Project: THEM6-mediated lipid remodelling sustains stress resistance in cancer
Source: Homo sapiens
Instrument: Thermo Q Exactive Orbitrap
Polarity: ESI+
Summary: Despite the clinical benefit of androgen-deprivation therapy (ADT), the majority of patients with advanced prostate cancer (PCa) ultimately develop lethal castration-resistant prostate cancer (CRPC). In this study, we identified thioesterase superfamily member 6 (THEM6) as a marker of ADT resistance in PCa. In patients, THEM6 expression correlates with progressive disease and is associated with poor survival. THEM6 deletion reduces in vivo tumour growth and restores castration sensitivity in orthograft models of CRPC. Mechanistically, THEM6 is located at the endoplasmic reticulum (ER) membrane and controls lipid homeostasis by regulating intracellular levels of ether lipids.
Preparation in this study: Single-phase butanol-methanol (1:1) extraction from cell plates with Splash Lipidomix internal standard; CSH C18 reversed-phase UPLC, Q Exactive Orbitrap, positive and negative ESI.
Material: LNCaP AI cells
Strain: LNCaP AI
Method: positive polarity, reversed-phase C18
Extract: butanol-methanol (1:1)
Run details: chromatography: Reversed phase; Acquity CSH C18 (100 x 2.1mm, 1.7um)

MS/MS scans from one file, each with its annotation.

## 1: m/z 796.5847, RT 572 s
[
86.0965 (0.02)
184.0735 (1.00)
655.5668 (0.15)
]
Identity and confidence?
The ion is C45H83NO8P+. Class: Glycerophospholipids. (p = 1.00).
Peak assignments: 184.0735 C5H15NO4P+ | 655.5668 C43H75O4+

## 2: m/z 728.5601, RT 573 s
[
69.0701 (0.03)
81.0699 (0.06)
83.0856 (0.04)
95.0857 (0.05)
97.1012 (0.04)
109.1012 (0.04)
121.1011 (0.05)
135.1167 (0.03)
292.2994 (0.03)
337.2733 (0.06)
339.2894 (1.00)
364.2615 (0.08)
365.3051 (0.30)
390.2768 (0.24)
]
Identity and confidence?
C41H79NO7P+; most likely C41H78NO7P as [M+H]+. No structure assigned. Class: Glycerophospholipids. (p = 0.96).
Peak assignments: 81.0699 C6H9+ | 83.0856 C6H11+ | 95.0857 C7H11+ | 97.1012 C7H13+ | 109.1012 C8H13+ | 121.1011 C9H13+ | 337.2733 C21H37O3+ | 339.2894 C21H39O3+ | 364.2615 C18H39NO4P+ | 365.3051 C23H41O3+ | 390.2768 C20H41NO4P+

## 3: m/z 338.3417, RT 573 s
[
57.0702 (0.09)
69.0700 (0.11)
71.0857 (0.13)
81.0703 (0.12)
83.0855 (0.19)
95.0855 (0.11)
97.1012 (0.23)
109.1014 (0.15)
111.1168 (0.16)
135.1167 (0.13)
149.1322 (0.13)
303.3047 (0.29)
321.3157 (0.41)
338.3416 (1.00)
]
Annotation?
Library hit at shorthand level: FA 22:1 amide | C22H43NO | [M+H]+. The chain is known only by its carbons and double bonds. Compound class: fatty acid amide.
Peak assignments: 57.0702 C4H9+ | 69.0700 C5H9+ | 71.0857 C5H11+ | 81.0703 C6H9+ | 83.0855 C6H11+ | 95.0855 C7H11+ | 97.1012 C7H13+ | 109.1014 C8H13+ | 111.1168 C8H15+ | 135.1167 C10H15+ | 149.1322 C11H17+ | 303.3047 C22H39+ (loss of H2O + NH3) | 321.3157 C22H41O+ (loss of NH3) | 338.3416 C22H44NO+ precursor

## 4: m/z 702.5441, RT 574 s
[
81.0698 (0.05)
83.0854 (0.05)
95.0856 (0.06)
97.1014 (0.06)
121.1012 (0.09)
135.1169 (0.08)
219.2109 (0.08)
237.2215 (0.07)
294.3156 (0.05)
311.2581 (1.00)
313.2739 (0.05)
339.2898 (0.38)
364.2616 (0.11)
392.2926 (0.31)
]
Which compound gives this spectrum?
The ion is C39H77NO7P+. Class: Glycerophospholipids. (p = 1.00).
Peak assignments: 81.0698 C6H9+ | 83.0854 C6H11+ | 95.0856 C7H11+ | 97.1014 C7H13+ | 121.1012 C9H13+ | 135.1169 C10H15+ | 219.2109 C16H27+ | 237.2215 C16H29O+ | 294.3156 C20H40N+ | 311.2581 C19H35O3+ | 313.2739 C19H37O3+ | 339.2898 C21H39O3+ | 364.2616 C18H39NO4P+ | 392.2926 C20H43NO4P+

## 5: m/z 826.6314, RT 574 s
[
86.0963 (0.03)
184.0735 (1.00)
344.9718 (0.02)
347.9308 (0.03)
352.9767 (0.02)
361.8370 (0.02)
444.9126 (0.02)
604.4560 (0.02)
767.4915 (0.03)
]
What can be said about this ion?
The ion is C47H89NO8P+. Class: Glycerophospholipids. (p = 0.91).
Peak assignments: 184.0735 C5H15NO4P+

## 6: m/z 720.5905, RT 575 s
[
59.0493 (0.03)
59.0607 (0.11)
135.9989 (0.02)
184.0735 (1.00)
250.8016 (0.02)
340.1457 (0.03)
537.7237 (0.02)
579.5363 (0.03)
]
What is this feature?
ether phosphatidylcholine; PC O-32:0; C40H82NO7P; [M+H]+.
Peak assignments: 184.0735 C5H15NO4P+

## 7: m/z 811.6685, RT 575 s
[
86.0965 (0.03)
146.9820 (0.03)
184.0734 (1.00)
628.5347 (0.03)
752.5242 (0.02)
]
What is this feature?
[M+H]+ of SM 42:3;O2, C47H91N2O6P. (p = 0.99).
Peak assignments: 184.0734 C5H15NO4P+

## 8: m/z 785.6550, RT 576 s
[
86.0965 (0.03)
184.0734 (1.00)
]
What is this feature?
[M+H]+ of SM 40:2;O2, C45H89N2O6P. (p = 0.91).
Peak assignments: 184.0734 C5H15NO4P+

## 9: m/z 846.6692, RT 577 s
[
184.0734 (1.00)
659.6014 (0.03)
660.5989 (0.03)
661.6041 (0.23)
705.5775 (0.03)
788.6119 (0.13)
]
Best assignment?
Not annotated.

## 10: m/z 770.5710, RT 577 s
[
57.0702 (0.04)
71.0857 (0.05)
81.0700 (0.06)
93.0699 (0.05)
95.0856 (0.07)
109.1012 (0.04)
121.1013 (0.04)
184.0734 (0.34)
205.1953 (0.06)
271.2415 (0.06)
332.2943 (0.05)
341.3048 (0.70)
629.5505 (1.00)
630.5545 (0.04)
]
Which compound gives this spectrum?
The ion is C43H81NO8P+. Class: Glycerophospholipids. (p = 1.00).
Peak assignments: 57.0702 C4H9+ | 71.0857 C5H11+ | 81.0700 C6H9+ | 93.0699 C7H9+ | 95.0856 C7H11+ | 109.1012 C8H13+ | 121.1013 C9H13+ | 184.0734 C5H15NO4P+ | 205.1953 C15H25+ | 271.2415 C20H31+ | 332.2943 C22H38NO+ | 341.3048 C21H41O3+ | 629.5505 C41H73O4+

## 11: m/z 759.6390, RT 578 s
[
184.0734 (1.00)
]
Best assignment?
[M+H]+ of SM 38:1;O2, C43H87N2O6P. (p = 1.00).
Peak assignments: 184.0734 C5H15NO4P+

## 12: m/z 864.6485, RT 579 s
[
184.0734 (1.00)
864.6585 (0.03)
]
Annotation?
Fragments are those of a phosphatidylcholine. Mass fits PC 42:5, C50H90NO8P, as [M+H]+.
Peak assignments: 184.0734 C5H15NO4P+ | 864.6585 C50H91NO8P+ precursor

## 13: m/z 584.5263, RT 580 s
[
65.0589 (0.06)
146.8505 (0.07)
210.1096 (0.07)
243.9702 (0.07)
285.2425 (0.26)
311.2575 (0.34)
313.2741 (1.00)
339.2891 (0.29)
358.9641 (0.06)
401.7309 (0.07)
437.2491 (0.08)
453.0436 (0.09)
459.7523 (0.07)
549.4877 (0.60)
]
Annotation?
Fragments are those of a diacylglycerol. Mass fits DG 32:1, C35H66O5, as [M+NH4]+. Sum composition; the individual chains are not resolved.
Peak assignments: 285.2425 C17H33O3+ | 311.2575 C19H35O3+ | 313.2741 C19H37O3+ | 339.2891 C21H39O3+ | 549.4877 C35H65O4+ (loss of H2O + NH3)

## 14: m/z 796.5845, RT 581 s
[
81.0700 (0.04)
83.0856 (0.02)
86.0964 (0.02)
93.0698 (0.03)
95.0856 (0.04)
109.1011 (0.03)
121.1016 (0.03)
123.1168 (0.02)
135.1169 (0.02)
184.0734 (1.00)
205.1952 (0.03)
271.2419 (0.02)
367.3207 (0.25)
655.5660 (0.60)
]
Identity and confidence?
The ion is C45H83NO8P+. Class: Glycerophospholipids. (p = 0.99).
Peak assignments: 95.0856 C7H11+ | 184.0734 C5H15NO4P+ | 367.3207 C23H43O3+ | 655.5660 C43H75O4+

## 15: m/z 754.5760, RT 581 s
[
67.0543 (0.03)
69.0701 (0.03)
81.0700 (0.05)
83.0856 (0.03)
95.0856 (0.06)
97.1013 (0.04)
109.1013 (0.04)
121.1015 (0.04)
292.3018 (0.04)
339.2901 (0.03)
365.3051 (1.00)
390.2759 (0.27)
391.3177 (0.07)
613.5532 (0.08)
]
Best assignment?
[M+H]+ of PE O-38:4, C43H80NO7P. (p = 0.98).
Peak assignments: 81.0700 C6H9+ | 95.0856 C7H11+ | 109.1013 C8H13+ | 121.1015 C9H13+ | 365.3051 C23H41O3+ | 390.2759 C20H41NO4P+

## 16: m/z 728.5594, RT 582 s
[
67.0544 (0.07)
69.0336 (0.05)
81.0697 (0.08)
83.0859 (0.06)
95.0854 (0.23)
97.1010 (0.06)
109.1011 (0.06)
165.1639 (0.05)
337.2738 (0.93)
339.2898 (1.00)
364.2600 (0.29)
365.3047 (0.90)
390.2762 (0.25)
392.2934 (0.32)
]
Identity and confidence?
The ion is C41H79NO7P+. Class: Glycerophospholipids. (p = 0.99).
Peak assignments: 67.0544 C5H7+ | 69.0336 C4H5O+ | 81.0697 C6H9+ | 83.0859 C6H11+ | 95.0854 C7H11+ | 97.1010 C7H13+ | 109.1011 C8H13+ | 165.1639 C12H21+ | 337.2738 C21H37O3+ | 339.2898 C21H39O3+ | 364.2600 C18H39NO4P+ | 365.3047 C23H41O3+ | 390.2762 C20H41NO4P+

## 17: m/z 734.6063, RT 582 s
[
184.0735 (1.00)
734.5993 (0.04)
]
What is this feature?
Lipid: PC O-33:0 (C41H84NO7P, [M+H]+).
Peak assignments: 184.0735 C5H15NO4P+ | 734.5993 C41H85NO7P+ precursor

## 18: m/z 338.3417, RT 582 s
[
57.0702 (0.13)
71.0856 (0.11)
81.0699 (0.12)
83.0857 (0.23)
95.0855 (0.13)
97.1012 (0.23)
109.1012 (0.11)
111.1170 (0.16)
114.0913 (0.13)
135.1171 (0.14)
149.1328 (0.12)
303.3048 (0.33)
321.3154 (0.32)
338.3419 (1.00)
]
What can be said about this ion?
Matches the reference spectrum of FA 22:1 amide: C22H43NO, ion [M+H]+. Double-bond position and branching are not determined. Belongs to fatty acid amide.
Peak assignments: 57.0702 C4H9+ | 71.0856 C5H11+ | 81.0699 C6H9+ | 83.0857 C6H11+ | 95.0855 C7H11+ | 97.1012 C7H13+ | 109.1012 C8H13+ | 111.1170 C8H15+ | 114.0913 C6H12NO+ | 135.1171 C10H15+ | 149.1328 C11H17+ | 303.3048 C22H39+ (loss of H2O + NH3) | 321.3154 C22H41O+ (loss of NH3) | 338.3419 C22H44NO+ precursor

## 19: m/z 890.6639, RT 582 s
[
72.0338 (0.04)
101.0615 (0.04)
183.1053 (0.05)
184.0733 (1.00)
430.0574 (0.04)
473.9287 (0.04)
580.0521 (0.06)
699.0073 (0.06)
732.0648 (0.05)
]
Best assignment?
Fragments are those of a phosphatidylcholine. Mass fits PC 44:6, C52H92NO8P, as [M+H]+.
Peak assignments: 184.0733 C5H15NO4P+

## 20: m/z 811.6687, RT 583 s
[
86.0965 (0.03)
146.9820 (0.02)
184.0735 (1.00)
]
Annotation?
[M+H]+ of SM 42:3;O2, C47H91N2O6P. (p = 0.99).
Peak assignments: 184.0735 C5H15NO4P+

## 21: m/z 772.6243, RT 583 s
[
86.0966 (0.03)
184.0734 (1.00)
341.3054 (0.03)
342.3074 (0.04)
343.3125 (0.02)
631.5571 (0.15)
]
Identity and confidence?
[M+H]+ of PC O-36:2, C44H86NO7P (rule-based lipid annotation).
Peak assignments: 184.0734 C5H15NO4P+

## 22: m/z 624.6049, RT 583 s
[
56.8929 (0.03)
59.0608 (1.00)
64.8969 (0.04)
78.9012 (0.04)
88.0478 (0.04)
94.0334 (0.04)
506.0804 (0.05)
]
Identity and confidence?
No confident match or formula.

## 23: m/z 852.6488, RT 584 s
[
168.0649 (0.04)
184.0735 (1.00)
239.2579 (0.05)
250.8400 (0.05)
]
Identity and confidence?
C49H91NO8P+; most likely C49H90NO8P as [M+H]+. No structure assigned. Class: Glycerophospholipids. (p = 0.93).
Peak assignments: 168.0649 C8H10NO3+ | 184.0735 C5H15NO4P+

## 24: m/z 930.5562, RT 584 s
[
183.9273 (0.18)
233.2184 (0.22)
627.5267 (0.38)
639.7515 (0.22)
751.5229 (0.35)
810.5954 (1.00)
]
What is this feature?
No annotation.

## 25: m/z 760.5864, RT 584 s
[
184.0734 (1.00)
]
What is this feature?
C42H83NO8P+; most likely C42H82NO8P as [M+H]+. No structure assigned. Class: Glycerophospholipids. (p = 0.94).
Peak assignments: 184.0734 C5H15NO4P+

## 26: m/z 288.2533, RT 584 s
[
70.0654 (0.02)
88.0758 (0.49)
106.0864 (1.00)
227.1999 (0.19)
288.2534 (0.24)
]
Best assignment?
Lauryl diethanolamide, CCCCCCCCCCCC(=O)N(CCO)CCO or a close isomer (C16H33NO3, [M+H]+). Class: Fatty Acyls. (p = 0.99).
Chance of each structure for C16H33NO3 [M+H]+: Lauryl diethanolamide, CCCCCCCCCCCC(=O)N(CCO)CCO: 0.16 | none of these: 0.84
Peak assignments: 88.0758 C4H10NO+ | 106.0864 C4H12NO2+ | 227.1999 C14H27O2+ (loss of C2H7NO) | 288.2534 C16H34NO3+ precursor

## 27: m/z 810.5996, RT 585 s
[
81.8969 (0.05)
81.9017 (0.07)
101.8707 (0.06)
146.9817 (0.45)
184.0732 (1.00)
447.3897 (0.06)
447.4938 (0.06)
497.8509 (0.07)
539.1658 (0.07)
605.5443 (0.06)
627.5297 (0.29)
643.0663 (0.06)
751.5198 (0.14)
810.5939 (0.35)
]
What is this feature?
The ion is C44H86NNaO8P+. Class: Glycerophospholipids. (p = 0.95).
Peak assignments: 146.9817 C2H5NaO4P+ | 447.4938 C32H63+ | 810.5939 C44H86NNaO8P+ precursor

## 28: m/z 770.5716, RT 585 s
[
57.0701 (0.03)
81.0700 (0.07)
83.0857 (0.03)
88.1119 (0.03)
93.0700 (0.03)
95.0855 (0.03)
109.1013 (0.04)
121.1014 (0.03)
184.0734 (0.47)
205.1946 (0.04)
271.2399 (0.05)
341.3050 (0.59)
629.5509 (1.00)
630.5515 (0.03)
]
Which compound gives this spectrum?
The ion is C43H81NO8P+. Class: Glycerophospholipids. (p = 1.00).
Peak assignments: 81.0700 C6H9+ | 184.0734 C5H15NO4P+ | 341.3050 C21H41O3+ | 629.5509 C41H73O4+

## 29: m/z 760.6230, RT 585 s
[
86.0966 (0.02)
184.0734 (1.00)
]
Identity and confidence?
[M+H]+ of PC O-35:1, C43H86NO7P. (p = 0.93).
Peak assignments: 184.0734 C5H15NO4P+

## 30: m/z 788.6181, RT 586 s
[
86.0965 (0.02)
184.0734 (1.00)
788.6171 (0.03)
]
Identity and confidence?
[M+H]+ of PC 36:1, C44H86NO8P. (p = 0.97).
Peak assignments: 184.0734 C5H15NO4P+ | 788.6171 C44H87NO8P+ precursor

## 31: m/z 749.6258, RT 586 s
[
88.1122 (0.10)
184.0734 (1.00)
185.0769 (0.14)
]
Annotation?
No confident match or formula.

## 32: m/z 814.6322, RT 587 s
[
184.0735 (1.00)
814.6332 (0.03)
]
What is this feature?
C46H89NO8P+; most likely C46H88NO8P as [M+H]+. No structure assigned. Class: Glycerophospholipids. (p = 1.00).
Peak assignments: 184.0735 C5H15NO4P+ | 814.6332 C46H89NO8P+ precursor

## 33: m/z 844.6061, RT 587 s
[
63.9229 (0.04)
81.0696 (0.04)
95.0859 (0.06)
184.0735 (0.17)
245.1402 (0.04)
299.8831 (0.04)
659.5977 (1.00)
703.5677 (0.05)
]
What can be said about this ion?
Fragments are those of a phosphatidylserine. Mass fits PS 40:2, C46H86NO10P, as [M+H]+. Sum composition; the individual chains are not resolved.
Peak assignments: 81.0696 C6H9+ | 95.0859 C7H11+ | 659.5977 C43H79O4+
